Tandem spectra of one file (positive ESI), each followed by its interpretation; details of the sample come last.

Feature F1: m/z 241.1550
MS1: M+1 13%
• 58.066 ... 1 C3H8N+
• 84.081 ... 1 C5H10N+
• 128.107 ... 1 C7H14NO+
• 196.097 ... 1 C10H14NO3+ (loss of C2H7N)
• 241.155 ... 100 precursor
Assignment: Composition C12H21N2O3+; not identified further. (p = 0.99). It comes off at 7.3 min. CE 30.

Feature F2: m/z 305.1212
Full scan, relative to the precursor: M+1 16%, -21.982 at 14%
• 85.028 ... 1 C4H5O2+
• 125.023 ... 3 C6H5O3+
• 143.034 ... 6 C6H7O4+
• 188.935 ... 2
• 212.904 ... 4
• 305.121 ... 100 precursor
Assignment: Likely formula C11H22O8 ([M+Na]+, ion C11H22NaO8+). Another ion of the same compound would help confirm this. (p = 0.92). It comes off at 7.3 min. CE 30.

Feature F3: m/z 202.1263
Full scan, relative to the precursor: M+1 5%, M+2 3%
• 65.006 ... 9
• 79.054 ... 5 C6H7+
• 81.070 ... 4 C6H9+
• 82.065 ... 5 C5H8N+
• 93.070 ... 18 C7H9+
• 95.086 ... 4 C7H11+
• 96.081 ... 6 C6H10N+
• 121.101 ... 8 C9H13+ (loss of CH7NOS)
• 138.128 ... 39 C9H16N+ (loss of CH4OS)
• 202.126 ... 100 precursor
Assignment: Putatively 9-methanesulfinylnonanenitrile (C10H19NOS, [M+H]+): CS(=O)CCCCCCCCC#N. Belongs to Sulfoxides. It comes off at 7.3 min. CE 30.

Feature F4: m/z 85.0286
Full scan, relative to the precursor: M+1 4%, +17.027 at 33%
• 55.018 ... 9 C3H3O+ (loss of CH2O)
• 56.050 ... 2
• 57.034 ... 34 C3H5O+ (loss of CO)
• 77.883 ... 2
• 85.029 ... 100 precursor
Assignment: Composition C4H5O2+; not identified further. May be an in-source fragment. (p = 0.99). It comes off at 7.3 min. CE 30.

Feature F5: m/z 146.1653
• 55.055 ... 18 C4H7+ (loss of C3H13N3)
• 61.011 ... 16
• 72.081 ... 100 C4H10N+ (loss of C3H10N2)
• 82.065 ... 7
• 87.027 ... 8
• 98.060 ... 13
• 101.042 ... 16
• 112.112 ... 20
• 129.139 ... 8 C7H17N2+ (loss of NH3)
• 146.166 ... 7 precursor
Assignment: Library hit: spermidine; C7H19N3; [M+H]+; NCCCCNCCCN. (Organonitrogen compounds). It comes off at 7.3 min. CE 30.

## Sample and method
Sample origin: Arabidopsis thaliana
Mass spectrometer: Thermo Q Exactive HF hybrid Orbitrap
Sample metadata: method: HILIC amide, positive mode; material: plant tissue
Title: Arabidopsis Nit1 knockout metabolomics
Accession: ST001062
